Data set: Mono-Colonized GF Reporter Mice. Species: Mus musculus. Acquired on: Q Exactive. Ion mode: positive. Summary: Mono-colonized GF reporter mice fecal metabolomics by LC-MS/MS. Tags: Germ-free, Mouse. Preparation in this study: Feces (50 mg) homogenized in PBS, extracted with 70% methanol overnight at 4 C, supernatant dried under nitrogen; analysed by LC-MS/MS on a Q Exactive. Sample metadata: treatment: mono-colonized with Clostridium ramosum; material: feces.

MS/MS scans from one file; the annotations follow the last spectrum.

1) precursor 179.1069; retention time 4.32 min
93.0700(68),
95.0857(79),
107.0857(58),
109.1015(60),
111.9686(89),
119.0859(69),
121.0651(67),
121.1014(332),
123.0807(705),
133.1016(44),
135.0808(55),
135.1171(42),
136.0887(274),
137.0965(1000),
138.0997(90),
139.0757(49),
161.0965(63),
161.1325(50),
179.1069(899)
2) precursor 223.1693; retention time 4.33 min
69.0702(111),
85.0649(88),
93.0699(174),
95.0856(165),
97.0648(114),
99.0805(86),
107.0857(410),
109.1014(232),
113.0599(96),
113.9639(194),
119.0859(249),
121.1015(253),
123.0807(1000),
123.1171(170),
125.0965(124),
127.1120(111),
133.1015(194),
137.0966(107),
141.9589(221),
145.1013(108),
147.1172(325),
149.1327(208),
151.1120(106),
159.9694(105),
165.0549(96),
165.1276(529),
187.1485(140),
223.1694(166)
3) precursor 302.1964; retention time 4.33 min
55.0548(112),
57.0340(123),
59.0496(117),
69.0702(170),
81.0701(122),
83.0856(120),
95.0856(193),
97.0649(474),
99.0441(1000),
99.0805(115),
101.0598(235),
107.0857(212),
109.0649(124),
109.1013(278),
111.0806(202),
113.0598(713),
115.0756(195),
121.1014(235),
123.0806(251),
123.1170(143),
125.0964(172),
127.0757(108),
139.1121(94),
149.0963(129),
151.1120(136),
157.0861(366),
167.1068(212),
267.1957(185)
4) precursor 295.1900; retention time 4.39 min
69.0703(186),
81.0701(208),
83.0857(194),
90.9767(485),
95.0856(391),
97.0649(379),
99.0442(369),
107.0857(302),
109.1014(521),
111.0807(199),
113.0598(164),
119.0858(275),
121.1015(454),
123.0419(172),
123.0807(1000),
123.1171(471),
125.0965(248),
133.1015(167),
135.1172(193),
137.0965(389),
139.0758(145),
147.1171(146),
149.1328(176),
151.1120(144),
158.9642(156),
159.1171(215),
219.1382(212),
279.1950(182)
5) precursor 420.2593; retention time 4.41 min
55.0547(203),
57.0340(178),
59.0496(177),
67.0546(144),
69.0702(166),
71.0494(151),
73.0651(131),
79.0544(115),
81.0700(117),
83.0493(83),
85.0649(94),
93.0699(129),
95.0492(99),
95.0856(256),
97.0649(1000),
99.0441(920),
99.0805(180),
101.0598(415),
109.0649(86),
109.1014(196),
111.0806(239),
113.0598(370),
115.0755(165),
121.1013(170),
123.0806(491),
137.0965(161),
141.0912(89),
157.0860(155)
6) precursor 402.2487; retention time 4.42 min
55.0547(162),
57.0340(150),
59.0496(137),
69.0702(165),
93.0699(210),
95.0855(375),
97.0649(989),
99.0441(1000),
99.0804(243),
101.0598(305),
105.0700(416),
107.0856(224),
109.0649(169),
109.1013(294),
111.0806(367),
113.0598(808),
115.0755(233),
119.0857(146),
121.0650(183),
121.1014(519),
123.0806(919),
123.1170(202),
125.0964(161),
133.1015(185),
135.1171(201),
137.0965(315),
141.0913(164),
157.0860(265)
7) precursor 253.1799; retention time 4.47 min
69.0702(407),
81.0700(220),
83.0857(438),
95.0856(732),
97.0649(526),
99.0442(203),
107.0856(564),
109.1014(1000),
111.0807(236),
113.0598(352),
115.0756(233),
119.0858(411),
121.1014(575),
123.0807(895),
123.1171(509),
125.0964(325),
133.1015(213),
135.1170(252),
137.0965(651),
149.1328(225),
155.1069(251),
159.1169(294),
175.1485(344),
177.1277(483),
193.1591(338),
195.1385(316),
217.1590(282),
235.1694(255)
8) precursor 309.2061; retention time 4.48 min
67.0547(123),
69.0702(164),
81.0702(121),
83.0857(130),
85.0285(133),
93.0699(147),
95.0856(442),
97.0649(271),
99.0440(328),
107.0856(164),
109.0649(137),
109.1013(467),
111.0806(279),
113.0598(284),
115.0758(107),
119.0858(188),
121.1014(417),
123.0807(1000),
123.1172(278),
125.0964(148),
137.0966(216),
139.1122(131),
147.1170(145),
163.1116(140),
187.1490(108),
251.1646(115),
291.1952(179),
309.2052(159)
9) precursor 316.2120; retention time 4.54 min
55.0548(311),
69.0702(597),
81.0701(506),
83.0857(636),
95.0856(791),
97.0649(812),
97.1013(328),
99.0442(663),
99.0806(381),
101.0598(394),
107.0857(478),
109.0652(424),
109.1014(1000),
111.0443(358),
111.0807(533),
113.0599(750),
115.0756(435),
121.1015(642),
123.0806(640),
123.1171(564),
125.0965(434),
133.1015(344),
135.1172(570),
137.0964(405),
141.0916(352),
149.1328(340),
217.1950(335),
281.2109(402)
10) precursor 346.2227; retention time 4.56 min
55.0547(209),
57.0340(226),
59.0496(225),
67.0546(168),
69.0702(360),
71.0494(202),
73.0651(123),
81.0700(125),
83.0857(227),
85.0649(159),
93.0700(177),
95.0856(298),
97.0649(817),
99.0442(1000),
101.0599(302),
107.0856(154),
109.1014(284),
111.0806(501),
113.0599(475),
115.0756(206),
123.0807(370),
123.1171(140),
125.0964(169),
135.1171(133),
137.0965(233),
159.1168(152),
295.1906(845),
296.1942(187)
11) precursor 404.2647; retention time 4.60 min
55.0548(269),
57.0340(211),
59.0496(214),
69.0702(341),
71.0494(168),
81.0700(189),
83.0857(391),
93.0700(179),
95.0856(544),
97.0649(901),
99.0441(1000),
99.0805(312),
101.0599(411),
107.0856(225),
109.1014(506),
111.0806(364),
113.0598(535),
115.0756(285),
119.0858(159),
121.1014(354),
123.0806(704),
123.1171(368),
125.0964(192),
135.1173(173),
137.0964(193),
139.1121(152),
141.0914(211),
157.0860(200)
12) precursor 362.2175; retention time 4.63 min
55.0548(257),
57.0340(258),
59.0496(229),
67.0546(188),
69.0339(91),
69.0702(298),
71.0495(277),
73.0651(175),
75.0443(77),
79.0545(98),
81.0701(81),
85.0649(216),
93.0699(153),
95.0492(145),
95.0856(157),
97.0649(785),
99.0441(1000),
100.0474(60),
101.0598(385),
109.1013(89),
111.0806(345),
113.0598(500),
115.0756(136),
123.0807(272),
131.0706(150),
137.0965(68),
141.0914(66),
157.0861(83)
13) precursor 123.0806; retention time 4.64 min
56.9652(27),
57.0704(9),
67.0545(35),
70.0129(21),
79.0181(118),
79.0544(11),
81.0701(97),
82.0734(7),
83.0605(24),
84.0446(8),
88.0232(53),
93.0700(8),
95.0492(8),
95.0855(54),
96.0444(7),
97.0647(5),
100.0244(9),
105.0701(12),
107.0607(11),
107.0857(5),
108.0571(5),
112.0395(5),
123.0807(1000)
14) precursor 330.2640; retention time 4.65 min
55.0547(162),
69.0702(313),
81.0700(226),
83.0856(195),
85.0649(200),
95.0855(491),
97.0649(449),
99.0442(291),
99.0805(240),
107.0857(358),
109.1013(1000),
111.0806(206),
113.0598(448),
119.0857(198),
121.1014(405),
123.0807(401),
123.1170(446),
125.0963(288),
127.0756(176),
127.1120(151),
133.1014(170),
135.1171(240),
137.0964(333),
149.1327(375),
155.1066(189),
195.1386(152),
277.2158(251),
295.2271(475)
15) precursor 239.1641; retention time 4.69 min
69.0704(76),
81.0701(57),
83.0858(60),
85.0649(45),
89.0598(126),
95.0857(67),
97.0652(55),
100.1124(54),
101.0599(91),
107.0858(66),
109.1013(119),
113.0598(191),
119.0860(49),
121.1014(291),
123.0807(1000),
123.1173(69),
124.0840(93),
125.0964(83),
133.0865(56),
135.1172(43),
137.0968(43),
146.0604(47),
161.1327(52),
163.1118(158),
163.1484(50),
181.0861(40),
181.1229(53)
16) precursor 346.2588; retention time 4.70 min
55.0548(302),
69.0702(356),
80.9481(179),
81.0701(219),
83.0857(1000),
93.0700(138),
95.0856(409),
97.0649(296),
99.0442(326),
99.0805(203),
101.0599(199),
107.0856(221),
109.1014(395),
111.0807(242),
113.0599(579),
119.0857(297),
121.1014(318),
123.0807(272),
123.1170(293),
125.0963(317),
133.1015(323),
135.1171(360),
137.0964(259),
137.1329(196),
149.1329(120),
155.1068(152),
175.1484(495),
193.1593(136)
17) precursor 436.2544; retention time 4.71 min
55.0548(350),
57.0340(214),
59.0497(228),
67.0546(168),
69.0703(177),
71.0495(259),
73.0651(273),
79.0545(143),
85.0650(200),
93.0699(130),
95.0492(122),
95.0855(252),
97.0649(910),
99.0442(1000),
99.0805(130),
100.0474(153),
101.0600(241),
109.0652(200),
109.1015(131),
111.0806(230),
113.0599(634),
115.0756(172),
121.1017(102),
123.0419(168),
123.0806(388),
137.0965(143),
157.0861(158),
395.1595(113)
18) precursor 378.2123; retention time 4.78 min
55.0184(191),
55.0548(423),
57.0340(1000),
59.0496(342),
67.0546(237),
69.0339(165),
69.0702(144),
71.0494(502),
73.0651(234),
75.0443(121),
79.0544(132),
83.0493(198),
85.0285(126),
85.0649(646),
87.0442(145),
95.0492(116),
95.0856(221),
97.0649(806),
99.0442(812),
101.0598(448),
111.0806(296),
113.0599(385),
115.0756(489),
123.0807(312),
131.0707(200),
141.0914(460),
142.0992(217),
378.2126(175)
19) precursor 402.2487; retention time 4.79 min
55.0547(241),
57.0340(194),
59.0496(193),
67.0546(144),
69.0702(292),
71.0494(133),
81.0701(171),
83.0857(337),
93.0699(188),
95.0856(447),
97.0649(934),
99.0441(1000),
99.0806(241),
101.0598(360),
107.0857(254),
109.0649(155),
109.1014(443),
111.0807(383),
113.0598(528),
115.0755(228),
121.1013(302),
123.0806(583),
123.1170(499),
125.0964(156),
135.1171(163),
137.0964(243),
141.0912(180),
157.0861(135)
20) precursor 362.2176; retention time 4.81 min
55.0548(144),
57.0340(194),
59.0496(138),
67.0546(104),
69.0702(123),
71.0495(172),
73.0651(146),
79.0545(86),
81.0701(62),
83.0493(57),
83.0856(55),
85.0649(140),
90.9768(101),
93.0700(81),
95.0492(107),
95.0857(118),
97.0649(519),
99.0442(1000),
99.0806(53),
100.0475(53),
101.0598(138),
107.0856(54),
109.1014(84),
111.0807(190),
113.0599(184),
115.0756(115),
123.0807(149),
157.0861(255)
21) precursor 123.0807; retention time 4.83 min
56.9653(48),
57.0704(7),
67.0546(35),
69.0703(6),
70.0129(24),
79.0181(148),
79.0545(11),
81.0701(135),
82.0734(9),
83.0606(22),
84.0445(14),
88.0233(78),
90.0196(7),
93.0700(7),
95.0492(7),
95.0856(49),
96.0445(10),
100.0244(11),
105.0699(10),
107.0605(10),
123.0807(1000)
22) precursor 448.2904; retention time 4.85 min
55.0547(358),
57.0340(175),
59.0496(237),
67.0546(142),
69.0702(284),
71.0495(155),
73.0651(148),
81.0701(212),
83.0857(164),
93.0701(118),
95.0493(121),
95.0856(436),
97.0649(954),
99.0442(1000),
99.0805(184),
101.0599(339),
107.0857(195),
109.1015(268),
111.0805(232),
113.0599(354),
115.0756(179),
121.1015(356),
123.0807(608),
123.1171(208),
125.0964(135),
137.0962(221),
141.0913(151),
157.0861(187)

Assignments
1 (179.1069): Composition C11H15O2+; not identified further.
2 (223.1693): Composition C14H23O2+; not identified further.
3 (302.1964): Composition C15H28NO5+; not identified further.
4 (295.1900): Assigned ions: 123.1171 C9H15+, 109.1014 C8H13+, 97.0649 C6H9O+, 95.0856 C7H11+. Composition C17H27O4+; not identified further.
5 (420.2593): C20H38NO8+; most likely C20H34O8 as [M+NH4]+. No structure assigned.
6 (402.2487): Assigned ions: 113.0598 C6H9O2+, 105.0700 C8H9+, 99.0441 C5H7O2+, 97.0649 C6H9O+. Tentative composition C20H36NO7+.
7 (253.1799): Composition C15H25O3+; not identified further.
8 (309.2061): Composition C18H29O4+; not identified further.
9 (316.2120): Tentative composition C16H30NO5+.
10 (346.2227): Fragments: 113.0599 C6H9O2+, 111.0806 C7H11O+, 99.0442 C5H7O2+, 97.0649 C6H9O+. C17H32NO6+; most likely C17H28O6 as [M+NH4]+. No structure assigned.
11 (404.2647): C20H38NO7+; most likely C20H34O7 as [M+NH4]+. No structure assigned.
12 (362.2175): Main product ions: 113.0598 C6H9O2+, 111.0806 C7H11O+, 101.0598 C5H9O2+, 99.0441 C5H7O2+, 97.0649 C6H9O+, 69.0702 C5H9+. C17H32NO7+; most likely C17H28O7 as [M+NH4]+. No structure assigned.
13 (123.0806): C8H11O+; most likely C8H10O as [M+H]+. No structure assigned.
14 (330.2640): Main product ions: 295.2271 C18H31O3+, 109.1013 C8H13+, 95.0855 C7H11+. Composition C18H36NO4+; not identified further.
15 (239.1641): Fragments: 163.1118 C11H15O+, 125.0964 C8H13O+, 113.0598 C6H9O2+, 109.1013 C8H13+, 101.0599 C5H9O2+, 69.0704 C5H9+. Composition C14H23O3+; not identified further.
16 (346.2588): Composition C18H36NO5+; not identified further.
17 (436.2544): C20H38NO9+; most likely C20H34O9 as [M+NH4]+. No structure assigned.
18 (378.2123): Composition C17H32NO8+; not identified further.
Possible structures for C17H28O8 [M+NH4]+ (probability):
- C(OCC(COCC1CO1)(COCC1CO1)COCC1CO1)C1CO1, p=23%
- something else, p=77%
19 (402.2487): Tentative composition C20H36NO7+.
20 (362.2176): Main product ions: 157.0861 C8H13O3+, 99.0442 C5H7O2+, 97.0649 C6H9O+. C17H32NO7+; most likely C17H28O7 as [M+NH4]+. No structure assigned.
21 (123.0807): C8H11O+; most likely C8H10O as [M+H]+. No structure assigned.
22 (448.2904): Assigned ions: 99.0442 C5H7O2+, 97.0649 C6H9O+. C22H42NO8+; most likely C22H38O8 as [M+NH4]+. No structure assigned.
